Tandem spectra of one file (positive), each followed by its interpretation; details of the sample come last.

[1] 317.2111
large (>20%): 79.0545 [C6H7+], 81.0701 [C6H9+], 91.0543 [C7H7+], 93.0700 [C7H9+], 95.0857 [C7H11+], 97.0649 [C6H9O+], 105.0699 [C8H9+], 107.0856 [C8H11+], 109.1015 [C8H13+], 117.0701 [C9H9+], 119.0858 [C9H11+ (C11H18O3 lost)], 121.1012 [C9H13+ (C11H16O3 lost)], 131.0857 [C10H11+ (C10H18O3 lost)], 133.1014, 143.0860 [C11H11+ (C9H18O3 lost)], 145.1014, 147.0807 [C10H11O+ (C10H18O2 lost)], 149.0964 [C10H13O+ (C10H16O2 lost)], 157.1016, 159.1171 [C12H15+ (C8H14O3 lost)], 161.0960 [C11H13O+ (C9H16O2 lost)], 169.1014 [C13H13+ (C7H16O3 lost)], 171.1171 [C13H15+ (C7H14O3 lost)], 183.1173 [C14H15+ (C6H14O3 lost)], 185.1322 [C14H17+ (C6H12O3 lost)], 187.1118 [C13H15O+ (C7H14O2 lost)], 197.1323 [C15H17+ (C5H12O3 lost)], 211.1120, 211.1477 [C16H19+ (C4H10O3 lost)], 215.1080, 215.1436 [C15H19O+ (C5H10O2 lost)], 271.1697 [C18H23O2+ (C2H6O lost)], 299.1285, 299.1644, 299.2009 [C20H27O2+ (H2O lost)], 317.2119 [C20H29O3+ precursor]
What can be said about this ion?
C20H29O3+ fits the precursor and fragments; [M+H]+ of C20H28O3. Structure not assigned. It comes off at 458 s.

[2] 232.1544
large (>20%): 85.0286 [C4H5O2+ (C7H17NO2 lost)], 232.1544 [C11H22NO4+ precursor] | small (<20%): 84.0444, 86.0966, 87.1000, 89.0597, 96.0444, 99.0442, 126.0551, 138.0549, 140.0706, 144.1019, 173.0811 [C8H13O4+ (C3H9N lost)]
Annotation?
CAR 4:0, C11H21NO4, [M+H]+; acylcarnitine by its class-specific fragments. It comes off at 123 s.

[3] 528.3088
large (>20%): 104.1071 [C5H14NO+], 184.0736 [C5H15NO4P+] | small (<20%): 86.0966 [C5H12N+], 121.1016, 124.9999 [C2H6O4P+], 510.2977 [C27H45NO6P+ (H2O lost)], 528.3128 [C27H47NO7P+ precursor]
Annotation?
LPC 19:5, C27H46NO7P, [M+H]+; lysophosphatidylcholine by its class-specific fragments. It comes off at 574 s.

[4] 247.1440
large (>20%): 146.0602 [C9H8NO+ (C5H11NO lost)], 188.0707 [C11H10NO2+ (C3H9N lost)], 247.1449 [C14H19N2O2+ precursor] | small (<20%): 85.0285, 118.0652 [C8H8N+ (piece *c1c[nH]c2ccccc12)], 144.0809 [C10H10N+ (C4H9NO2 lost)], 170.0603 [C11H8NO+ (C3H11NO lost)], 219.1497, 229.1021, 229.1359
Best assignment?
C14H18N2O2, seen as [M+H]+. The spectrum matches Hypaphorine, C[N+](C)(C)C(Cc1c[nH]c2ccccc12)C(=O)[O-] (MSI level 2). Compound class: Organic acids and derivatives > Carboxylic acids and derivatives. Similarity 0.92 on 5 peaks. It comes off at 180 s.

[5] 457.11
large (>20%): 243.0871, 359.1362 [C17H19N4O5+ (H3PO4 lost)], 439.1011 [C17H20N4O8P+ (H2O lost)], 457.1083 [C17H22N4O9P+ precursor] | small (<20%): 81.0337 [C5H5O+], 84.0809 [C5H10N+], 86.0967, 98.9844 [H4O4P+], 99.0442 [C5H7O2+], 111.0444, 117.0547 [C5H9O3+], 123.0804, 169.1339, 179.0706, 197.0960, 216.0771 [C11H10N3O2+], 218.0920, 227.1047, 229.0860, 231.1007, 287.0933, 323.1132, 329.0996, 331.1193, 341.1268 [C15H22N2O5P+ (C2N2O4 lost)], 347.1128, 357.1349, 375.1101, 377.1455 [C17H21N4O6+ (HPO3 lost)], 393.1179, 396.0958 [C16H19N3O7P+ (CH3NO2 lost)], 414.1070 [C16H21N3O8P+ (HNCO lost)], 421.0923 [C17H18N4O7P+ (2 H2O lost)], 421.1512, 439.1556, 447.3476
What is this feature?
[M+H]+ of C17H21N4O9P. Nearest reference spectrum flavin mononucleotide, Cc1cc2nc3c(=O)[nH]c(=O)nc-3n(CC(O)C(O)C(O)COP(=O)(O)O)c2cc1C; the fit is partial, so an isomer is as likely. Class: Nucleosides, nucleotides, and analogues / Flavin nucleotides. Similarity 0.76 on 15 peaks. It comes off at 193 s.

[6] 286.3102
large (>20%): 150.0916, 268.3001 [C18H38N+ (H2O lost)], 286.3104 [C18H40NO+ precursor] | small (<20%): 83.0856 [C6H11+], 85.1017 [C6H13+], 97.1014 [C7H13+ (C11H27NO lost)], 111.1169 [C8H15+ (C10H25NO lost)]
Which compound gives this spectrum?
Tentative: SPB 18:0;O (C18H39NO, [M+H]+). Belongs to sphingoid base. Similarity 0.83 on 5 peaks. It comes off at 629 s.

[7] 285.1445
large (>20%): 197.0924 [C9H13N2O3+ (C4H8O2 lost)], 285.1445 [C13H21N2O5+ precursor] | small (<20%): 138.0550 [C7H8NO2+ (C6H13NO3 lost)], 164.9208, 193.0975 [C10H13N2O2+ (C3H8O3 lost)], 195.1133 [C10H15N2O2+ (C3H6O3 lost)], 211.1080 [C10H15N2O3+ (C3H6O2 lost)], 224.1160, 225.1232 [C11H17N2O3+ (C2H4O2 lost)], 226.1317 [C11H18N2O3+•], 239.1035 [C11H15N2O4+ (C2H6O lost)], 239.1392 [C12H19N2O3+ (CH2O2 lost)], 241.0823 [C10H13N2O5+ (C3H8 lost)], 252.1102, 267.1355, 270.1212 [C12H18N2O5+•]
Annotation?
C13H20N2O5, [M+H]+, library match (level 2). SMILES C1C(N=CCC)=C(OC)C(=NCC(=O)O)CC1(O)CO Could also be Palythene (CC=CNC1=C(OC)C(=NCC(=O)O)CC(O)(CO)C1). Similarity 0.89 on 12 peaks. It comes off at 41 s.

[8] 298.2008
large (>20%): 81.0701 [C6H9+], 95.0856 [C7H11+], 116.0707 [C5H10NO2+ (C11H18O2 lost)], 162.0763 [C6H12NO4+ (C10H16 lost)] | small (<20%): 79.0545 [C6H7+], 84.0445, 109.1013 [C8H13+ (C8H15NO4 lost)], 130.0500, 137.1326 [C10H17+ (C6H11NO4 lost)], 145.0496, 151.0753, 217.1226, 235.1328, 263.1280, 281.1380, 298.1991 [C16H28NO4+ precursor]
Best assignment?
[M+H]+ of C16H27NO4; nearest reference CC(C)=CCCC(C)=CCNC(CCCC(=O)O)C(=O)O, or a close isomer. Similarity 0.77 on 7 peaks. It comes off at 377 s.

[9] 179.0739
large (>20%): 75.0444 [C3H7O2+ (C4H8OS lost)], 117.0548 [C5H9O3+ (C2H6S lost)] | small (<20%): 84.0810, 86.0967, 87.0442 [C4H7O2+ (C3H8OS lost)], 89.0235 [C3H5O3+ (C4H10S lost)], 91.0542, 92.0575, 97.0285, 99.0442 [C5H7O2+ (C2H8OS lost)], 105.0700, 119.0493, 119.0858, 120.0527, 120.0808, 129.1024, 133.1013, 134.0968, 136.0762, 137.0712, 161.0714, 161.0962, 161.1060, 162.0921
Which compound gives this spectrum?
[M+H]+ of C7H14O3S; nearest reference C[S+](C)CCC(O)CC(=O)[O-], or a close isomer. (Organic acids and derivatives > Hydroxy acids and derivatives). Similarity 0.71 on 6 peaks. It comes off at 38 s.

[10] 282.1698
large (>20%): 236.1648 [C14H22NO2+ (CH2O2 lost)], 282.1696 [C15H24NO4+ precursor] | small (<20%): 80.0497 [C5H6N+], 81.0701 [C6H9+], 88.0394 [C3H6NO2+ (C12H18O2 lost)], 93.0700 [C7H9+ (C8H15NO4 lost)], 105.0700 [C8H9+ (C7H15NO4 lost)], 107.0856 [C8H11+ (C7H13NO4 lost)], 109.1014 [C8H13+ (piece *C(C)=CCC=C(C)C)], 121.0649 [C8H9O+ (C7H15NO3 lost)], 124.0759, 126.0553 [C6H8NO2+ (C9H16O2 lost)], 134.0965 [C9H12N+ (C6H12O4 lost)], 135.0804 [C9H11O+ (C6H13NO3 lost)], 135.1166 [C10H15+ (C5H9NO4 lost)], 138.0552 [C7H8NO2+ (C8H16O2 lost)], 147.1167 [C11H15+ (C4H9NO4 lost)], 150.0914 [C9H12NO+ (C6H12O3 lost)], 152.0707 [C8H10NO2+ (C7H14O2 lost)], 153.0912 [C9H13O2+ (C6H11NO2 lost)], 159.1170 [C12H15+ (C3H9NO4 lost)], 168.1021 [C9H14NO2+ (C6H10O2 lost)], 177.1274 [C12H17O+ (C3H7NO3 lost)], 180.1019 [C10H14NO2+ (C5H10O2 lost)], 190.1595 [C13H20N+ (C2H4O4 lost)], 196.0970 [C10H14NO3+ (C5H10O lost)], 200.0919 [C9H14NO4+ (C6H10 lost)], 207.1380 [C13H19O2+ (C2H5NO2 lost)], 209.1537 [C13H21O2+ (C2H3NO2 lost)], 214.1076 [C10H16NO4+ (piece *C=C(C)C1CNC(C(=O)O)C1CC(=O)O)], 218.1536 [C14H20NO+ (CH2O2 + H2O lost)], 219.1389 [C14H19O2+ (CH5NO2 lost)], 226.1077 [C11H16NO4+ (piece *CC=C(C)C1CNC(C(=O)O)C1CC(=O)O)], 236.1299, 264.1242, 264.1598 [C15H22NO3+ (H2O lost)]
What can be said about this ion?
Neutral formula C15H23NO4 ([M+H]+); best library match Dainic Acid A, SMILES OC(=O)CC1C(C(C)=CCC=C(C)C)CNC1C(=O)O. (Organic acids and derivatives / Carboxylic acids and derivatives). It comes off at 315 s.

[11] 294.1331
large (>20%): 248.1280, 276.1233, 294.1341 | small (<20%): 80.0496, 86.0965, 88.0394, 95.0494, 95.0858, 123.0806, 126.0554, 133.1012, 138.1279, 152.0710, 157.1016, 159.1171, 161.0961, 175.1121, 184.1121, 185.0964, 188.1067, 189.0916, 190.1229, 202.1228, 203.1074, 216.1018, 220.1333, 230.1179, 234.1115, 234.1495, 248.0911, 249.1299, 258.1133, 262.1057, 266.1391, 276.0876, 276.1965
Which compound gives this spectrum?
Unassigned. It comes off at 204 s.

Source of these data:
Source given for the study: environmental samples
Instrument: Q Exactive
Method: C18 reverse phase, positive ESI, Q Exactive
Latitude and longitude as deposited: 34.85 N, 121.45 W
Extract: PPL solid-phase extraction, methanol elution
Material: seawater dissolved organic matter
Project: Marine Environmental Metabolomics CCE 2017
